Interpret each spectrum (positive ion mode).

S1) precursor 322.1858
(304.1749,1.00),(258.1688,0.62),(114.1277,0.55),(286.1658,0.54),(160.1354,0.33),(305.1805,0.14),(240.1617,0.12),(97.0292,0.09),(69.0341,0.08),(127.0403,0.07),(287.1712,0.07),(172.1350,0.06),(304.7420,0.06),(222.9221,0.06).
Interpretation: Fragments: 304.1749 C14H26NO6+, 258.1688 C13H24NO4+. Ion C14H28NO7+, likely [M+H]+ of C14H27NO7; structure open. Likely class: Carboxylic acids and derivatives. Estimated probability 0.99. Observed at 1.5 min.
Structure candidates for C14H27NO7 [M+H]+, most likely first: 0.14 CCCCCCC(NCC1(O)OCC(O)C(O)C1O)C(=O)O (in silico) | 0.05 CCCCCCC(NCC(=O)C(O)C(O)C(O)CO)C(=O)O (in silico) | 0.81 something else

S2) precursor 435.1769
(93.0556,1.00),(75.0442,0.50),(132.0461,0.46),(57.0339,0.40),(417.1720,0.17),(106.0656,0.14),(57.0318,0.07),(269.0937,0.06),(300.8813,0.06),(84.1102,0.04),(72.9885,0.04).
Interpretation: Fragment formulas: 106.0656 C7H8N+, 93.0556 C3H9O3+, 75.0442 C3H7O2+, 57.0339 C3H5O+. Ion C21H27N2O8+, likely [M+H]+ of C21H26N2O8; structure open. Likely class: Benzene and substituted derivatives. Estimated probability 0.96. Observed at 2.7 min.
Structure candidates for C21H26N2O8 [M+H]+, most likely first: 0.22 O=C(Nc1ccc(Cc2ccc(NC(=O)OCC(O)CO)cc2)cc1)OCC(O)CO (in silico) | 0.08 O=C(Nc1ccc(Cc2ccc(NC(=O)OC(CO)CO)cc2)cc1)OC(CO)CO | 0.70 something else

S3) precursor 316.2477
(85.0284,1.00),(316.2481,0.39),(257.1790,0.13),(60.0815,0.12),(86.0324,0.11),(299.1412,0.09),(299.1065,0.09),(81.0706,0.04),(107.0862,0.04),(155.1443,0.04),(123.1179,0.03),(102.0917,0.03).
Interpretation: Main product ions: 85.0284 C4H5O2+, 60.0815 C3H10N+. Ion formula C17H34NO4+; adduct and structure open. Likely class: Fatty Acyls. Estimated probability 1.00. Observed at 3.7 min.

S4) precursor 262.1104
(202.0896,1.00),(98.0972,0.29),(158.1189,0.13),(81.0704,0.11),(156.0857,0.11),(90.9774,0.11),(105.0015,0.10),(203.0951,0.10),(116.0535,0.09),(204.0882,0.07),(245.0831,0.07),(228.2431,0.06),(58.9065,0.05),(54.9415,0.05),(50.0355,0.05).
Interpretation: Fragment formulas: 245.0831 C11H17O4S+, 202.0896 C9H16NO2S+, 116.0535 C5H10NS+, 98.0972 C6H12N+, 81.0704 C6H9+. Ion C11H20NO4S+, likely [M+H]+ of C11H19NO4S; structure open. Likely class: Carboxylic acids and derivatives. Estimated probability 0.92. Observed at 3.8 min.

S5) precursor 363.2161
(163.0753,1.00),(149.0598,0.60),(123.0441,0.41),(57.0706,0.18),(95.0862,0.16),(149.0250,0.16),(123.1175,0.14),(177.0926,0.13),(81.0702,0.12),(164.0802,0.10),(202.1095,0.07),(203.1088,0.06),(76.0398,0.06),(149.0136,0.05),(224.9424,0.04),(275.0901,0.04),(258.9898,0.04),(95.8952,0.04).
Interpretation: Fragments: 163.0753 C10H11O2+, 149.0598 C9H9O2+, 123.1175 C9H15+, 123.0441 C7H7O2+, 95.0862 C7H11+, 57.0706 C4H9+. Ion formula C21H31O5+; adduct and structure open. Estimated probability 1.00. Observed at 3.9 min.

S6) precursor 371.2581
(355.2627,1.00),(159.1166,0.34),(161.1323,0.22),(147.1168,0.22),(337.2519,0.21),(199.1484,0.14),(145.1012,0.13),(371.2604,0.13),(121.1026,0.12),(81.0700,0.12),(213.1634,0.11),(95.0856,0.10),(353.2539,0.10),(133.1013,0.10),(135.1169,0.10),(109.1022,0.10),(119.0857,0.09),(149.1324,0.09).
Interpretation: Fragment formulas: 199.1484 C15H19+, 161.1323 C12H17+, 159.1166 C12H15+, 147.1168 C11H15+. Level 3: related to the [M+H-2H2O]+ ion of Muricholic acid, CC(CCC(=O)O)C1CCC2C3C(O)C(O)C4CC(O)CCC4(C)C3CCC12C, with -H2 (-2.0157 Da). Ion formula C24H35O3+. Observed at 4.1 min.

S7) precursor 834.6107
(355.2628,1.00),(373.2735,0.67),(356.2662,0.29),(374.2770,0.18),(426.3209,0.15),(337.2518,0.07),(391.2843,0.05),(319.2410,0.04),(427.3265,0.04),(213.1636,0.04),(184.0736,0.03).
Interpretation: Main product ions: 426.3209 C24H44NO5+, 373.2735 C24H37O3+, 355.2628 C24H35O2+. Ion formula C48H84NO10+; adduct and structure open. Likely class: Steroids and steroid derivatives. Estimated probability 0.97. Observed at 4.3 min.

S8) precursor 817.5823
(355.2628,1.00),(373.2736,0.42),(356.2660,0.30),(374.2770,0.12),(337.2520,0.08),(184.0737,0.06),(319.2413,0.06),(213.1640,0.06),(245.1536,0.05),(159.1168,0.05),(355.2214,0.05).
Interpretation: Ion formula C48H81O10+; adduct and structure open. Likely class: Steroids and steroid derivatives. Estimated probability 1.00. Observed at 4.3 min.
Structure candidates for C24H40O5 [2M+H]+, most likely first: 0.30 cholic acid, CC(CCC(=O)O)C1CCC2C3C(O)CC4CC(O)CCC4(C)C3CC(O)C12C | 0.70 something else

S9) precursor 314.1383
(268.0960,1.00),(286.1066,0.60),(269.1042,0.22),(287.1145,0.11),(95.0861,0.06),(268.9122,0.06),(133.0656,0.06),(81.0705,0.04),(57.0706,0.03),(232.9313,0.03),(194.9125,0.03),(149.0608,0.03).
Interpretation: Ion formula C18H20NO4+; adduct and structure open. Likely class: Coumarins and derivatives. Estimated probability 1.00. Observed at 4.6 min.

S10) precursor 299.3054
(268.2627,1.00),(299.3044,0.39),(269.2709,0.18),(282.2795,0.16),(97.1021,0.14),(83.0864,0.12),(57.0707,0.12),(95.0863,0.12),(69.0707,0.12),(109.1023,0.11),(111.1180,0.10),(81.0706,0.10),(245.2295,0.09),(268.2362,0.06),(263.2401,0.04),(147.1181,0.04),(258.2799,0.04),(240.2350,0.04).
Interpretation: Assigned ions: 282.2795 C18H36NO+, 268.2627 C17H34NO+. Ion C18H39N2O+, likely [M+H]+ of C18H38N2O; structure open. Estimated probability 0.78. Observed at 4.7 min.

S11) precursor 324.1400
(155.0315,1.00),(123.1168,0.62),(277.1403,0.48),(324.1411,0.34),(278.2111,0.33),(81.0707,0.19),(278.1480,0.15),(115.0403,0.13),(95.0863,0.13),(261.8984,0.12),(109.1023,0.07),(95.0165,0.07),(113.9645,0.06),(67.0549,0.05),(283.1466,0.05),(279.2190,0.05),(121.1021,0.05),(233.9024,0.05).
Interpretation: Fragment formulas: 155.0315 C5H8NaO4+, 123.1168 C9H15+. Ion C14H23NNaO6+, likely [M+Na]+ of C14H23NO6; structure open. Likely class: Fatty Acyls. Estimated probability 0.92. Observed at 4.8 min.

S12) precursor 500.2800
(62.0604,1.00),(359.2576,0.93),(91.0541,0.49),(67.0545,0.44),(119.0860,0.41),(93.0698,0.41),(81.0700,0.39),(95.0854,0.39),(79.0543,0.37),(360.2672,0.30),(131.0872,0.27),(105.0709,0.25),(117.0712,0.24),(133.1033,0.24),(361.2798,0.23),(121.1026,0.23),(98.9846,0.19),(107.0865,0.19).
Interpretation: Assigned ions: 359.2576 C23H35O3+, 91.0541 C7H7+, 67.0545 C5H7+, 62.0604 C2H8NO+. Ion formula C25H43NO7P+; adduct and structure open. Likely class: Glycerophospholipids. Estimated probability 1.00. Observed at 4.9 min.

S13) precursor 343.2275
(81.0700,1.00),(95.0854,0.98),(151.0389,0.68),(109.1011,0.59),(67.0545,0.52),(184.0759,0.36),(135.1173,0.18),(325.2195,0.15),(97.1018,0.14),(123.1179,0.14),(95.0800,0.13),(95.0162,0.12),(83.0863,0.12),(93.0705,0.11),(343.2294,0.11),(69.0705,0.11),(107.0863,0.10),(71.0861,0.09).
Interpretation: Peaks explained: 95.0854 C7H11+, 81.0700 C6H9+. Level 4: C22H31O3+. Observed at 5.1 min.

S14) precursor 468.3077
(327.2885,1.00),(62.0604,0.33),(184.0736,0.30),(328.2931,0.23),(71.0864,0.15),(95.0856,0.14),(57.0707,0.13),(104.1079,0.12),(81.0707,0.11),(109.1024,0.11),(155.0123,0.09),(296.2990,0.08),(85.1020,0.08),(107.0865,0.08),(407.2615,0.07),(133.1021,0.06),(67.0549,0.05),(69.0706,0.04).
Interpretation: Fragment formulas: 327.2885 C20H39O3+, 62.0604 C2H8NO+. Ion formula C22H47NO7P+; adduct and structure open. Likely class: Glycerophospholipids. Estimated probability 1.00. Observed at 5.2 min.

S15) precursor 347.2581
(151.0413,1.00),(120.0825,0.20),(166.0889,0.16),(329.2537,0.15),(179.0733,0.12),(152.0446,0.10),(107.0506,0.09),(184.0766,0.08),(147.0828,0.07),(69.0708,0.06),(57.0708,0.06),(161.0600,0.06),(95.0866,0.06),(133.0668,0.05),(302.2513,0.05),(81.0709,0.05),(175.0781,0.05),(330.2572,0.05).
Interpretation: No annotation. Observed at 5.3 min.

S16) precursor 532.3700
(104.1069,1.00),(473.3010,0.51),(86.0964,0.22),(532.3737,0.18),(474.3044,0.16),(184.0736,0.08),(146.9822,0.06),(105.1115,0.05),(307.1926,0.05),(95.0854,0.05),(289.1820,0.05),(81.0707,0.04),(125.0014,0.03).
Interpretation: Neutral losses: C3H9N (trimethylamine) to 473.3010. Diagnostic: 104.1069 choline. [M+Na]+ of LPC O-18:0, C26H56NO6P; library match, given at the level the spectrum supports. Branching and the place of the chain on the backbone are not determined. (ether lysophosphatidylcholine). Observed at 5.4 min.

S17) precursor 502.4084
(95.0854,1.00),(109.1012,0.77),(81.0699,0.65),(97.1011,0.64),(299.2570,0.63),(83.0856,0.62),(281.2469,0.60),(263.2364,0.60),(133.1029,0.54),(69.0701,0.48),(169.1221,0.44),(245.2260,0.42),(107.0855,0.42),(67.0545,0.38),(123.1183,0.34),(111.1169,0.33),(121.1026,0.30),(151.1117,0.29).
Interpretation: Main product ions: 109.1012 C8H13+, 97.1011 C7H13+, 95.0854 C7H11+, 81.0699 C6H9+. Ion C28H56NO6+, likely [M+NH4]+ of C28H52O6; structure open. Estimated probability 0.97. Observed at 5.5 min.

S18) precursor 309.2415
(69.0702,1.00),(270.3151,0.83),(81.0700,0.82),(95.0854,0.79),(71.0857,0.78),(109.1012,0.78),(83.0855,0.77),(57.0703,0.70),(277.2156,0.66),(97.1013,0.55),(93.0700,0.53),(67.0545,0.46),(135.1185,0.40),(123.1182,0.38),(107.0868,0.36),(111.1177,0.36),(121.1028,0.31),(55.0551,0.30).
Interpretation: Main product ions: 81.0700 C6H9+, 69.0702 C5H9+. Ion formula C19H33O3+; adduct and structure open. Estimated probability 1.00. Observed at 5.5 min.

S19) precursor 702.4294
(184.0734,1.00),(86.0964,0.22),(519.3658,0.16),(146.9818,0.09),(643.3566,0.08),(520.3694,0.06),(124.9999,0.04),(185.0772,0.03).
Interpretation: Fragments: 643.3566 C31H57NaO10P+, 146.9818 C2H5NaO4P+, 86.0964 C5H12N+. Ion formula C34H66NNaO10P+; adduct and structure open. Likely class: Glycerophospholipids. Estimated probability 0.97. Observed at 5.5 min.

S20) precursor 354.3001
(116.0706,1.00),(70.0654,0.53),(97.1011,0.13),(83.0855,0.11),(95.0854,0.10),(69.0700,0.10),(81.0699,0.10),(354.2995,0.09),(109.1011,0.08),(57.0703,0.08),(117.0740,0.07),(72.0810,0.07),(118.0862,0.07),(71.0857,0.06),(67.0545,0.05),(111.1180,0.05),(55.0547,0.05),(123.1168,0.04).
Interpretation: Fragments: 116.0706 C5H10NO2+, 70.0654 C4H8N+. Ion formula C21H40NO3+; adduct and structure open. Likely class: Carboxylic acids and derivatives. Estimated probability 1.00. Observed at 5.6 min.

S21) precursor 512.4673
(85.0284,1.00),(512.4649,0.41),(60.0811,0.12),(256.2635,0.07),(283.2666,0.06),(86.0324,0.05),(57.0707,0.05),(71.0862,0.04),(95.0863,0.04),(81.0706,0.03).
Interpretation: Peaks explained: 256.2635 C16H34NO+, 95.0863 C7H11+, 85.0284 C4H5O2+, 71.0862 C5H11+, 60.0811 C3H10N+, 57.0707 C4H9+. Ion formula C31H62NO4+; adduct and structure open. Likely class: Fatty Acyls. Estimated probability 1.00. Observed at 5.8 min.

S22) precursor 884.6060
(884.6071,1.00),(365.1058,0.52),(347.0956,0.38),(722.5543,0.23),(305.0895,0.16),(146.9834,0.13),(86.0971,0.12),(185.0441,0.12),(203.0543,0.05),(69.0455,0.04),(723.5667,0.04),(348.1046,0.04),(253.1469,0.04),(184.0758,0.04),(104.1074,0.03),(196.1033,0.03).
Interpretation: Peaks explained: 185.0441 C8H9O5+, 86.0971 C5H12N+. Lipid Hex2Cer 34:1;O2 (C46H87NO13, [M+Na]+); chains and positions are not fixed. Estimated probability 0.91. Observed at 6.2 min.

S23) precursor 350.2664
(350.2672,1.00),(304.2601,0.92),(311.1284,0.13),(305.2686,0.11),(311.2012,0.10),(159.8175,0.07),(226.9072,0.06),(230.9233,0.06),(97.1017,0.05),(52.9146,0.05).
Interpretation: Ion formula C19H37NNaO3+; adduct and structure open. Another ion of the same compound would help confirm this. Estimated probability 0.93. Observed at 6.7 min.

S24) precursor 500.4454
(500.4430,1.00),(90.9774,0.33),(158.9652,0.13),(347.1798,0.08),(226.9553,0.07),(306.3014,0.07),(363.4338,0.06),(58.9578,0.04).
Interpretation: Not annotated. Observed at 6.7 min.

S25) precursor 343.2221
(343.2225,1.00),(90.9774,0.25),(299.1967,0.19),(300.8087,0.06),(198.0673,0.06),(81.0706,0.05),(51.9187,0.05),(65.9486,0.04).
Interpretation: Unknown. Observed at 6.8 min.

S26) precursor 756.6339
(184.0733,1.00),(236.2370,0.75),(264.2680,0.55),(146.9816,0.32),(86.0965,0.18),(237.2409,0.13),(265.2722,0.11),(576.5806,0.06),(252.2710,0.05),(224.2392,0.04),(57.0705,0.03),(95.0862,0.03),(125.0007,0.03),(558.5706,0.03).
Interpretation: Peaks explained: 264.2680 C18H34N+, 236.2370 C16H30N+. Fragments are those of a hexosylceramide. Mass fits HexCer 38:1;O2, C44H85NO8, as [M+H]+. Sum composition; the individual chains are not resolved. Observed at 7.2 min.

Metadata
Sample origin: Homo sapiens
Instrument: Q Exactive
Preparation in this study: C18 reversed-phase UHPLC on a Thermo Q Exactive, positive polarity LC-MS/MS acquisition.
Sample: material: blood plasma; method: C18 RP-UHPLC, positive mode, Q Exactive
Data set: ONR HumanStudy
Tags: Sleep
